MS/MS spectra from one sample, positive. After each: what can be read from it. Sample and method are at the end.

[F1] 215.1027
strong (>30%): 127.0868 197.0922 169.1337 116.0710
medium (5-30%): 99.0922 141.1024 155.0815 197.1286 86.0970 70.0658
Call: Likely formula C9H14N2O4 ([M+H]+, ion C9H15N2O4+). Estimated probability 0.97. Eluted at 7.1 min.
Peak formulas, by exact mass: 197.0922 = C9H13N2O3+ (loss of H2O); 155.0815 = C7H11N2O2+ (loss of C2H4O2); 141.1024 = C7H13N2O+ (loss of C2H2O3); 127.0868 = C6H11N2O+ (loss of C3H4O3); 116.0710 = C5H10NO2+ (loss of C4H5NO2); 99.0922 = C5H11N2+ (loss of C4H4O4); 86.0970 = C5H12N+ (loss of C4H3NO4); 70.0658 = C4H8N+ (loss of C5H7NO4)

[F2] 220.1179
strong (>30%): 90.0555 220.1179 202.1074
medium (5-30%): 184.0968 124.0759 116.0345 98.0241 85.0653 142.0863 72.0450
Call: C9H17NO5, seen as [M+H]+. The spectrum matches pantothenic acid, CC(C)(CO)C(O)C(=O)NCCC(=O)O (MSI level 2). Eluted at 6.7 min.
Peak formulas, by exact mass: 220.1179 = C9H18NO5+ precursor; 202.1074 = C9H16NO4+ (loss of H2O); 184.0968 = C9H14NO3+ (loss of 2 H2O); 142.0863 = C7H12NO2+ (loss of C2H6O3); 124.0759 = C7H10NO+ (loss of C2H8O4); 116.0345 = C4H6NO3+ (*C(=O)NCCC(=O)O); 98.0241 = C4H4NO2+ (loss of C5H14O3); 90.0555 = C3H8NO2+ (loss of C6H10O3); 85.0653 = C5H9O+ (loss of C4H9NO4); 72.0450 = C3H6NO+ (loss of C6H12O4)

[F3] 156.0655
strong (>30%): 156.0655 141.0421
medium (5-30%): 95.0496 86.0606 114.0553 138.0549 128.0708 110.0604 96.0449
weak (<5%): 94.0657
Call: Likely formula C7H9NO3 ([M+H]+, ion C7H10NO3+). Estimated probability 0.72. Eluted at 6.9 min.
Peak formulas, by exact mass: 156.0655 = C7H10NO3+ precursor; 141.0421 = C6H7NO3+•; 138.0549 = C7H8NO2+ (loss of H2O); 128.0708 = C6H10NO2+ (loss of CO); 114.0553 = C5H8NO2+ (loss of C2H2O); 110.0604 = C6H8NO+ (loss of CH2O2); 96.0449 = C5H6NO+ (loss of C2H4O2); 95.0496 = C6H7O+ (loss of CH3NO2); 94.0657 = C6H8N+ (loss of CH2O3); 86.0606 = C4H8NO+ (loss of C3H2O2)

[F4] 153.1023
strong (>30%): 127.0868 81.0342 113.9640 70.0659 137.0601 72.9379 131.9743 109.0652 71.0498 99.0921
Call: The ion is C8H13N2O+. Estimated probability 0.95. Eluted at 6.7 min.
Peak formulas, by exact mass: 127.0868 = C6H11N2O+ (loss of C2H2); 109.0652 = C7H9O+ (loss of CH4N2); 99.0921 = C5H11N2+ (loss of C3H2O); 81.0342 = C5H5O+ (loss of C3H8N2); 71.0498 = C4H7O+ (loss of C4H6N2); 70.0659 = C4H8N+ (loss of C4H5NO)

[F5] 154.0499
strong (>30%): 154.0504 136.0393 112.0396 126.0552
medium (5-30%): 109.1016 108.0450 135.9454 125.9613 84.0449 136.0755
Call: Likely formula C7H7NO3 ([M+H]+, ion C7H8NO3+). Estimated probability 0.92. Eluted at 6.9 min.
Candidates for C7H7NO3 [M+H]+, with the chance of each: 5-Aminosalicylic acid, Nc1ccc(O)c(C(=O)O)c1 (0.23); 2-Amino-5-hydroxybenzoic acid, Nc1ccc(O)cc1C(=O)O (0.09); 3-Hydroxyanthranilic acid, Nc1c(O)cccc1C(=O)O (0.05); something else (0.63)
Peak formulas, by exact mass: 154.0504 = C7H8NO3+ precursor; 136.0393 = C7H6NO2+ (loss of H2O); 126.0552 = C6H8NO2+ (loss of CO); 112.0396 = C5H6NO2+ (loss of C2H2O); 108.0450 = C6H6NO+ (loss of CH2O2); 84.0449 = C4H6NO+ (loss of C3H2O2)

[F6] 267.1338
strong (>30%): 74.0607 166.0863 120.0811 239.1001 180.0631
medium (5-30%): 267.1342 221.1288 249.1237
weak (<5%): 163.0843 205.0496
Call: Likely formula C13H18N2O4 ([M+H]+, ion C13H19N2O4+). Estimated probability 0.94. Eluted at 6.5 min.
Candidates for C13H18N2O4 [M+H]+, with the chance of each: H-Thr-Phe-OH, CC(O)C(N)C(=O)NC(Cc1ccccc1)C(=O)O (0.10); something else (0.90)
Peak formulas, by exact mass: 267.1342 = C13H19N2O4+ precursor; 249.1237 = C13H17N2O3+ (loss of H2O); 221.1288 = C12H17N2O2+ (loss of CH2O2); 166.0863 = C9H12NO2+ (loss of C4H7NO2); 120.0811 = C8H10N+ (loss of C5H9NO4); 74.0607 = C3H8NO+ (loss of C10H11NO3)

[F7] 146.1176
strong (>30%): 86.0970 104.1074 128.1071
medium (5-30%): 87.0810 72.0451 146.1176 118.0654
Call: The ion is C7H16NO2+. Estimated probability 1.00. Eluted at 6.4 min.
Peak formulas, by exact mass: 146.1176 = C7H16NO2+ precursor; 128.1071 = C7H14NO+ (loss of H2O); 104.1074 = C5H14NO+ (loss of C2H2O); 87.0810 = C5H11O+ (loss of C2H5NO); 86.0970 = C5H12N+ (loss of C2H4O2); 72.0451 = C3H6NO+ (loss of C4H10O)

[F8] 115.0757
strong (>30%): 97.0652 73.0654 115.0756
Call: Likely formula C6H10O2 ([M+H]+, ion C6H11O2+). Estimated probability 0.96. Eluted at 6.8 min.
Candidates for C6H10O2 [M+H]+, with the chance of each: 5-Hexanolide, CC1CCCC(=O)O1 (0.18); 3-hexenoic acid, CCC=CCC(=O)O (0.08); Hexane-2,5-dione, CC(=O)CCC(C)=O (0.04); 4-ethyl-4-methyloxetan-2-one, CCC1(C)CC(=O)O1 (0.03); Gamma-Caprolactone, CCC1CCC(=O)O1 (0.03); something else (0.64)
Peak formulas, by exact mass: 115.0756 = C6H11O2+ precursor; 97.0652 = C6H9O+ (loss of H2O); 73.0654 = C4H9O+ (loss of C2H2O)

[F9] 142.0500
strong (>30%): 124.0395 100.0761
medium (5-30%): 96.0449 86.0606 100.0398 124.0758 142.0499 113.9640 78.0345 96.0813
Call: Likely formula C6H7NO3 ([M+H]+, ion C6H8NO3+). Estimated probability 0.91. Eluted at 6.3 min.
Peak formulas, by exact mass: 142.0499 = C6H8NO3+ precursor; 124.0395 = C6H6NO2+ (loss of H2O); 100.0398 = C4H6NO2+ (loss of C2H2O); 96.0449 = C5H6NO+ (loss of CH2O2); 86.0606 = C4H8NO+ (loss of C2O2); 78.0345 = C5H4N+ (loss of CH2O2 + H2O)

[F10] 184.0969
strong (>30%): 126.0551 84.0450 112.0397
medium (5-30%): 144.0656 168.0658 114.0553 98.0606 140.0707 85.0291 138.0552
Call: The ion is C9H14NO3+. Estimated probability 0.99. Eluted at 6.5 min.
Peak formulas, by exact mass: 168.0658 = C8H10NO3+ (loss of CH4); 144.0656 = C6H10NO3+ (loss of C3H4); 140.0707 = C7H10NO2+ (loss of C2H4O); 138.0552 = C7H8NO2+ (loss of C2H6O); 126.0551 = C6H8NO2+ (loss of C3H6O); 114.0553 = C5H8NO2+ (loss of C4H6O); 112.0397 = C5H6NO2+ (loss of C4H8O); 98.0606 = C5H8NO+ (loss of C4H6O2); 85.0291 = C4H5O2+ (loss of C5H9NO); 84.0450 = C4H6NO+ (loss of C5H8O2)

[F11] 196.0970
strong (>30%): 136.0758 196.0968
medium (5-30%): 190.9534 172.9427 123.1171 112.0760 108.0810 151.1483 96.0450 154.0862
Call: The ion is C10H14NO3+. Estimated probability 0.98. Eluted at 6.3 min.
Peak formulas, by exact mass: 196.0968 = C10H14NO3+ precursor; 154.0862 = C8H12NO2+ (loss of C2H2O); 136.0758 = C8H10NO+ (loss of C2H4O2); 112.0760 = C6H10NO+ (loss of C4H4O2); 108.0810 = C7H10N+ (loss of C3H4O3); 96.0450 = C5H6NO+ (loss of C5H8O2)

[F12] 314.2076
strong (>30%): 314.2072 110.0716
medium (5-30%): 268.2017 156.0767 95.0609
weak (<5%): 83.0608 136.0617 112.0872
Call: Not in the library, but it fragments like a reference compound (CCCCCC(CC)NC(Cc1cnc[nH]1)C(=O)O) offset by +46.0055 = +CH2O2. 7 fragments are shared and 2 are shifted. Formula C15H27N3O4, [M+H]+. The formula is firmer than the structure. Eluted at 6.9 min.
Peak formulas, by exact mass: 314.2072 = C15H28N3O4+ precursor; 268.2017 = C14H26N3O2+ (loss of CH2O2); 156.0767 = C6H10N3O2+ (loss of C9H18O2); 112.0872 = C5H10N3+; 110.0716 = C5H8N3+; 95.0609 = C5H7N2+; 83.0608 = C4H7N2+

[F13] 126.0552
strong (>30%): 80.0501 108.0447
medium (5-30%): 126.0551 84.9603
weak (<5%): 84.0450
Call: The ion is C6H8NO2+. Estimated probability 1.00. Eluted at 6.6 min.
Peak formulas, by exact mass: 126.0551 = C6H8NO2+ precursor; 108.0447 = C6H6NO+ (loss of H2O); 84.0450 = C4H6NO+ (loss of C2H2O); 80.0501 = C5H6N+ (loss of CH2O2)

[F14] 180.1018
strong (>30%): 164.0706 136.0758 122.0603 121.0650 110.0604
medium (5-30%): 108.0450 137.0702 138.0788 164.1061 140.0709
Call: The ion is C10H14NO2+. Estimated probability 0.96. Eluted at 6.5 min.
Peak formulas, by exact mass: 164.0706 = C9H10NO2+ (loss of CH4); 140.0709 = C7H10NO2+ (loss of C3H4); 136.0758 = C8H10NO+ (loss of C2H4O); 122.0603 = C7H8NO+ (loss of C3H6O); 121.0650 = C8H9O+ (loss of C2H5NO); 110.0604 = C6H8NO+ (loss of C4H6O); 108.0450 = C6H6NO+ (loss of C4H8O)

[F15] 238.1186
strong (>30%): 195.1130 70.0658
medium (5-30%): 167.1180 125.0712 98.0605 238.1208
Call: The ion is C11H16N3O3+. Estimated probability 0.91. Eluted at 7.1 min.
Peak formulas, by exact mass: 238.1208 = C11H16N3O3+ precursor; 195.1130 = C10H15N2O2+ (loss of HNCO); 167.1180 = C9H15N2O+ (loss of C2HNO2); 125.0712 = C6H9N2O+ (loss of C5H7NO2); 98.0605 = C5H8NO+ (loss of C6H8N2O2); 70.0658 = C4H8N+ (loss of C7H8N2O3)

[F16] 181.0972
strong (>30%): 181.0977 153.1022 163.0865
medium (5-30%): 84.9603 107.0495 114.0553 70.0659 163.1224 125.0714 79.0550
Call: The ion is C9H13N2O2+. Estimated probability 0.98. Eluted at 6.5 min.
Peak formulas, by exact mass: 181.0977 = C9H13N2O2+ precursor; 163.0865 = C9H11N2O+ (loss of H2O); 153.1022 = C8H13N2O+ (loss of CO); 125.0714 = C6H9N2O+ (loss of C3H4O); 114.0553 = C5H8NO2+ (loss of C4H5N); 107.0495 = C7H7O+ (loss of C2H6N2O); 79.0550 = C6H7+ (loss of C3H6N2O2); 70.0659 = C4H8N+ (loss of C5H5NO2)

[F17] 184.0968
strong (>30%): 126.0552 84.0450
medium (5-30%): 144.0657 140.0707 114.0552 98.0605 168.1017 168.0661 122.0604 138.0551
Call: The ion is C9H14NO3+. Estimated probability 0.99. Eluted at 6.9 min.
Peak formulas, by exact mass: 168.0661 = C8H10NO3+ (loss of CH4); 144.0657 = C6H10NO3+ (loss of C3H4); 140.0707 = C7H10NO2+ (loss of C2H4O); 138.0551 = C7H8NO2+ (loss of C2H6O); 126.0552 = C6H8NO2+ (loss of C3H6O); 122.0604 = C7H8NO+ (loss of C2H6O2); 114.0552 = C5H8NO2+ (loss of C4H6O); 98.0605 = C5H8NO+ (loss of C4H6O2); 84.0450 = C4H6NO+ (loss of C5H8O2)

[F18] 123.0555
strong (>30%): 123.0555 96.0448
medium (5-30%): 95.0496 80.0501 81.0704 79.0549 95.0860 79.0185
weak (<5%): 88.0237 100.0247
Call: Likely formula C6H6N2O ([M+H]+, ion C6H7N2O+). Estimated probability 0.96. Eluted at 6.8 min.
Candidates for C6H6N2O [M+H]+, with the chance of each: Nicotinamide, NC(=O)c1cccnc1 (0.25); Picolinamide, NC(=O)c1ccccn1 (0.11); something else (0.64)
Peak formulas, by exact mass: 123.0555 = C6H7N2O+ precursor; 96.0448 = C5H6NO+ (loss of HCN); 80.0501 = C5H6N+ (loss of HNCO); 79.0185 = C5H3O+ (loss of CH4N2)

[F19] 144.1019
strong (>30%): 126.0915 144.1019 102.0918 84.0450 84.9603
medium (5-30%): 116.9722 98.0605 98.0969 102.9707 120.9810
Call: The ion is C7H14NO2+. Estimated probability 0.99. Eluted at 6.6 min.
Peak formulas, by exact mass: 144.1019 = C7H14NO2+ precursor; 126.0915 = C7H12NO+ (loss of H2O); 102.0918 = C5H12NO+ (loss of C2H2O); 98.0969 = C6H12N+ (loss of CH2O2); 98.0605 = C5H8NO+ (loss of C2H6O); 84.0450 = C4H6NO+ (loss of C3H8O)

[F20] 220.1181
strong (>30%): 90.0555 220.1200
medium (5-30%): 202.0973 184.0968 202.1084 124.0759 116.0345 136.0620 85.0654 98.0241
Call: [M+H]+ of pantothenic acid (C9H17NO5); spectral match. CC(C)(CO)C(O)C(=O)NCCC(=O)O. Eluted at 6.3 min.
Peak formulas, by exact mass: 220.1200 = C9H18NO5+ precursor; 202.1084 = C9H16NO4+ (loss of H2O); 184.0968 = C9H14NO3+ (loss of 2 H2O); 124.0759 = C7H10NO+ (loss of C2H8O4); 116.0345 = C4H6NO3+ (*C(=O)NCCC(=O)O); 98.0241 = C4H4NO2+ (loss of C5H14O3); 90.0555 = C3H8NO2+ (loss of C6H10O3); 85.0654 = C5H9O+ (loss of C4H9NO4)

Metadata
Species: Streptomyces scabies
Acquired on: Q Exactive
Study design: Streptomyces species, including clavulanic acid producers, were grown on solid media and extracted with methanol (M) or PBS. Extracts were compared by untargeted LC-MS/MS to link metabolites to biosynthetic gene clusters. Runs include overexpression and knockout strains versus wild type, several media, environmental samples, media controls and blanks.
Sample: medium: YMS; extract: methanol; genotype: knockout
Dataset: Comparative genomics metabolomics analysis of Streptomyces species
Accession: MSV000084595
